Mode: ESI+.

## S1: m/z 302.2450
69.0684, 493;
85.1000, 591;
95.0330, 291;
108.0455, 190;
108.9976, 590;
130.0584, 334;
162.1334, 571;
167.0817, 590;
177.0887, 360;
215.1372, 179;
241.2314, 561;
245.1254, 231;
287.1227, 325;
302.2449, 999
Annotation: Unassigned. Observed at 4.4 min.

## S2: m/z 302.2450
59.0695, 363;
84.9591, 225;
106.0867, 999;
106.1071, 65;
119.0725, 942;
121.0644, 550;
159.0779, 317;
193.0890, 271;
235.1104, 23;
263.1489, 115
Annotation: No confident match or formula. Observed at 4.4 min.

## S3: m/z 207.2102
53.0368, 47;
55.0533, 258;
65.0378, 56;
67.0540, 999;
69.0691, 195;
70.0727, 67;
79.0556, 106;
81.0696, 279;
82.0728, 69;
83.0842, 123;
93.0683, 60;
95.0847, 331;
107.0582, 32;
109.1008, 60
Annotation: Ion formula C15H27+; adduct and structure open. Observed at 4.4 min.
Peaks: m/z 109.1008 C8H13+ (C7H14 lost); m/z 95.0847 C7H11+; m/z 81.0696 C6H9+; m/z 69.0691 C5H9+; m/z 67.0540 C5H7+; m/z 65.0378 C5H5+; m/z 55.0533 C4H7+

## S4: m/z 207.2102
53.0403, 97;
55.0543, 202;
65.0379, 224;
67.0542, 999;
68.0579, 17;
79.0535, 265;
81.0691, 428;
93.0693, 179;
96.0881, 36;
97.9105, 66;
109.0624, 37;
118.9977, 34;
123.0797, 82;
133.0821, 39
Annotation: Ion formula C15H27+; adduct and structure open. Observed at 4.4 min.
Peaks: m/z 93.0693 C7H9+; m/z 81.0691 C6H9+; m/z 79.0535 C6H7+; m/z 67.0542 C5H7+; m/z 65.0379 C5H5+; m/z 55.0543 C4H7+

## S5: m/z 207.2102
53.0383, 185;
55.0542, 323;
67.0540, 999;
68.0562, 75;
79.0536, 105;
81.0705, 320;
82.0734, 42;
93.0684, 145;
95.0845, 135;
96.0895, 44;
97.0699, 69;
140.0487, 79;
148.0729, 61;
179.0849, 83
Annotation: Ion formula C15H27+; adduct and structure open. Observed at 4.4 min.
Peaks: m/z 95.0845 C7H11+; m/z 81.0705 C6H9+; m/z 79.0536 C6H7+; m/z 67.0540 C5H7+; m/z 55.0542 C4H7+; m/z 53.0383 C4H5+

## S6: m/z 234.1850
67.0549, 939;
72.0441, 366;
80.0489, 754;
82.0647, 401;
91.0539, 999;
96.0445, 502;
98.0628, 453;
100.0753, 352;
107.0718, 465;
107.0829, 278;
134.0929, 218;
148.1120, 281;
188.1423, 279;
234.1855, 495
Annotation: Ion formula C15H24NO+; adduct and structure open. Observed at 4.4 min.
Peaks: m/z 234.1855 precursor; m/z 188.1423 C13H18N+ (C2H6O lost); m/z 148.1120 C10H14N+ (C5H10O lost); m/z 100.0753 C5H10NO+; m/z 96.0445 C5H6NO+; m/z 91.0539 C7H7+; m/z 82.0647 C5H8N+; m/z 80.0489 C5H6N+; m/z 72.0441 C3H6NO+; m/z 67.0549 C5H7+

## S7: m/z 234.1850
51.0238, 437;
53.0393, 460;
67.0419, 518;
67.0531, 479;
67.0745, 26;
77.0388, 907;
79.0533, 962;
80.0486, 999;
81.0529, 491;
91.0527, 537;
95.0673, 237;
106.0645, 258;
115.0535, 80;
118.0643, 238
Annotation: Ion formula C15H24NO+; adduct and structure open. Observed at 4.4 min.
Peaks: m/z 118.0643 C8H8N+; m/z 115.0535 C9H7+; m/z 106.0645 C7H8N+; m/z 80.0486 C5H6N+; m/z 79.0533 C6H7+; m/z 77.0388 C6H5+; m/z 53.0393 C4H5+; m/z 51.0238 C4H3+

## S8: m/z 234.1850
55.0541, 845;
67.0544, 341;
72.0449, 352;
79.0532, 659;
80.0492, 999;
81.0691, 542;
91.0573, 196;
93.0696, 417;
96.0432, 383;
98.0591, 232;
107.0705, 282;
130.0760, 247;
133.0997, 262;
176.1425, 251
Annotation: Ion formula C15H24NO+; adduct and structure open. Observed at 4.4 min.
Peaks: m/z 176.1425 C12H18N+ (C3H6O lost); m/z 98.0591 C5H8NO+; m/z 93.0696 C7H9+; m/z 81.0691 C6H9+; m/z 80.0492 C5H6N+; m/z 79.0532 C6H7+; m/z 72.0449 C3H6NO+; m/z 67.0544 C5H7+; m/z 55.0541 C4H7+

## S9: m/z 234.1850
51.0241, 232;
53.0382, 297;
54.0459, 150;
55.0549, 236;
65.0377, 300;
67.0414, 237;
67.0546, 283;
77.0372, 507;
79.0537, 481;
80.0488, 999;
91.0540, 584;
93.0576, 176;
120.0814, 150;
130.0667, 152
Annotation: Ion formula C15H24NO+; adduct and structure open. Observed at 4.4 min.
Peaks: m/z 120.0814 C8H10N+; m/z 91.0540 C7H7+; m/z 80.0488 C5H6N+; m/z 79.0537 C6H7+; m/z 67.0546 C5H7+; m/z 65.0377 C5H5+; m/z 55.0549 C4H7+; m/z 53.0382 C4H5+

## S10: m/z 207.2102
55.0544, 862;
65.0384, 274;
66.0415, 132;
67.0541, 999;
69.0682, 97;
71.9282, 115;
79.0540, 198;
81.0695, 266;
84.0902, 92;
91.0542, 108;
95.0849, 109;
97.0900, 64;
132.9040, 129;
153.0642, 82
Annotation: Ion formula C15H27+; adduct and structure open. Observed at 4.4 min.
Peaks: m/z 95.0849 C7H11+; m/z 81.0695 C6H9+; m/z 79.0540 C6H7+; m/z 67.0541 C5H7+; m/z 65.0384 C5H5+; m/z 55.0544 C4H7+

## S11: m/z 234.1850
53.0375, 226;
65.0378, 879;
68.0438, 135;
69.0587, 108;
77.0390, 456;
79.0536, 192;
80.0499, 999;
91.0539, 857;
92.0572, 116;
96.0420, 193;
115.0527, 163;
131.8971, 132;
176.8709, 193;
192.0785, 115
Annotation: Ion formula C15H24NO+; adduct and structure open. Observed at 4.4 min.
Peaks: m/z 91.0539 C7H7+; m/z 80.0499 C5H6N+; m/z 79.0536 C6H7+; m/z 77.0390 C6H5+; m/z 65.0378 C5H5+

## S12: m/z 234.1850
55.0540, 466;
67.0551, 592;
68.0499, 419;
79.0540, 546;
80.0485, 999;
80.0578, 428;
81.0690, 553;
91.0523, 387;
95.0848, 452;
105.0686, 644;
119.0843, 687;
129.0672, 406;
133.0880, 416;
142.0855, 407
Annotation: Ion formula C15H24NO+; adduct and structure open. Observed at 4.4 min.
Peaks: m/z 95.0848 C7H11+; m/z 81.0690 C6H9+; m/z 80.0485 C5H6N+; m/z 79.0540 C6H7+; m/z 68.0499 C4H6N+; m/z 67.0551 C5H7+; m/z 55.0540 C4H7+

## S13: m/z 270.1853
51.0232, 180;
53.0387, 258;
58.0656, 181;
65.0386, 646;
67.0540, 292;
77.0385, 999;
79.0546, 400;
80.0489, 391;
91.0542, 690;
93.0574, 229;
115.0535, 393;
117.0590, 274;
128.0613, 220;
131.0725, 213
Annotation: Ion C18H24NO+, likely [M+H]+ of C18H23NO; structure open. Observed at 4.5 min.
Peaks: m/z 131.0725 C9H9N+•; m/z 128.0613 C10H8+•; m/z 115.0535 C9H7+; m/z 91.0542 C7H7+; m/z 80.0489 C5H6N+; m/z 79.0546 C6H7+; m/z 77.0385 C6H5+; m/z 67.0540 C5H7+; m/z 65.0386 C5H5+; m/z 58.0656 C3H8N+; m/z 53.0387 C4H5+; m/z 51.0232 C4H3+

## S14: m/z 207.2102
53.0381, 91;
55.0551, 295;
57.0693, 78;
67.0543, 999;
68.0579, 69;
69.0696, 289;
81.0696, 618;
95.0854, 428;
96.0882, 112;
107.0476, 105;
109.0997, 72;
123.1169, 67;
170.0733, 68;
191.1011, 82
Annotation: Ion formula C15H27+; adduct and structure open. Observed at 4.5 min.
Peaks: m/z 123.1169 C9H15+ (C6H12 lost); m/z 95.0854 C7H11+; m/z 81.0696 C6H9+; m/z 69.0696 C5H9+; m/z 67.0543 C5H7+; m/z 57.0693 C4H9+; m/z 55.0551 C4H7+; m/z 53.0381 C4H5+

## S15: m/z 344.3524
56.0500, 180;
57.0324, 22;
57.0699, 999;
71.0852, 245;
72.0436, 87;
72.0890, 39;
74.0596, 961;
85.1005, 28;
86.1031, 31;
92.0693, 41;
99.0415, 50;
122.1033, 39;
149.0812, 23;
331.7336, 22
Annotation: Level 3: related to MG O-18:0, with +HN -O (-0.9840 Da). Formula C21H45NO2, [M+H]+. Treat the relationship as a lead only. Observed at 4.5 min.
Peaks: m/z 85.1005 C6H13+; m/z 74.0596 C3H8NO+; m/z 72.0436 C3H6NO+; m/z 71.0852 C5H11+; m/z 57.0699 C4H9+; m/z 56.0500 C3H6N+

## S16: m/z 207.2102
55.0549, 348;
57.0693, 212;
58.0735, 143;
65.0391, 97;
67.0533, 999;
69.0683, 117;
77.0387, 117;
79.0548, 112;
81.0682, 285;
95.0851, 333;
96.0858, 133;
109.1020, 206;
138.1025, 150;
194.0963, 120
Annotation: Ion formula C15H27+; adduct and structure open. Observed at 4.5 min.
Peaks: m/z 109.1020 C8H13+ (C7H14 lost); m/z 95.0851 C7H11+; m/z 79.0548 C6H7+; m/z 67.0533 C5H7+; m/z 65.0391 C5H5+; m/z 57.0693 C4H9+; m/z 55.0549 C4H7+

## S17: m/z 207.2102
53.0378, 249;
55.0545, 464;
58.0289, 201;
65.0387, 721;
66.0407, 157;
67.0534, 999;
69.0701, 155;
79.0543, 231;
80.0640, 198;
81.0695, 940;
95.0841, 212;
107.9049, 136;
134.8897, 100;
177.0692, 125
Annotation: Ion formula C15H27+; adduct and structure open. Observed at 4.5 min.
Peaks: m/z 81.0695 C6H9+; m/z 79.0543 C6H7+; m/z 69.0701 C5H9+; m/z 67.0534 C5H7+; m/z 65.0387 C5H5+; m/z 55.0545 C4H7+; m/z 53.0378 C4H5+

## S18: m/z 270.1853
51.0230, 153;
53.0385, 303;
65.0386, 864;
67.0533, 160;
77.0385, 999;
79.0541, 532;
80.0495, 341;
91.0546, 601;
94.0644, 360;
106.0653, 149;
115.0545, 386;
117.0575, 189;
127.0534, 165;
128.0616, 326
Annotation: Ion C18H24NO+, likely [M+H]+ of C18H23NO; structure open. Observed at 4.5 min.
Peaks: m/z 128.0616 C10H8+•; m/z 127.0534 C10H7+; m/z 117.0575 C8H7N+•; m/z 115.0545 C9H7+; m/z 106.0653 C7H8N+; m/z 94.0644 C6H8N+; m/z 91.0546 C7H7+; m/z 80.0495 C5H6N+; m/z 79.0541 C6H7+; m/z 77.0385 C6H5+; m/z 67.0533 C5H7+; m/z 65.0386 C5H5+; m/z 53.0385 C4H5+; m/z 51.0230 C4H3+

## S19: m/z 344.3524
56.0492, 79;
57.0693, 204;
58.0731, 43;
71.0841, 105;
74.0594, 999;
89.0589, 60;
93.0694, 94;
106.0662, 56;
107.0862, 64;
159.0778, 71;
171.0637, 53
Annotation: Ion C21H46NO2+, likely [M+H]+ of C21H45NO2; structure open. Observed at 4.5 min.
Candidates for C21H45NO2 [M+H]+, with the chance of each: 1-amino-3-octadecoxypropan-2-ol, CCCCCCCCCCCCCCCCCCOCC(O)CN, p=0.10; 2-amino-3-octadecoxypropan-1-ol, CCCCCCCCCCCCCCCCCCOCC(N)CO, p=0.04; not listed, p=0.86
Peaks: m/z 107.0862 C8H11+; m/z 93.0694 C7H9+; m/z 74.0594 C3H8NO+; m/z 57.0693 C4H9+; m/z 56.0492 C3H6N+

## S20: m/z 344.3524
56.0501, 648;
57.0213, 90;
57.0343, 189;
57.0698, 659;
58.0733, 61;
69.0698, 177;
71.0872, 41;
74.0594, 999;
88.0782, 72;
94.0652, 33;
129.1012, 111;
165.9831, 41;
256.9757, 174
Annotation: Ion C21H46NO2+, likely [M+H]+ of C21H45NO2; structure open. Observed at 4.6 min.
Peaks: m/z 74.0594 C3H8NO+; m/z 69.0698 C5H9+; m/z 57.0698 C4H9+; m/z 57.0343 C3H5O+; m/z 56.0501 C3H6N+

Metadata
Sample origin: Tunicata
Acquired on: 6545 Q-TOF LC/MS
Preparation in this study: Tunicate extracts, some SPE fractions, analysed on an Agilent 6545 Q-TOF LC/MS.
Method: Agilent 6545 Q-TOF LC/MS
Material: tunicate
Project: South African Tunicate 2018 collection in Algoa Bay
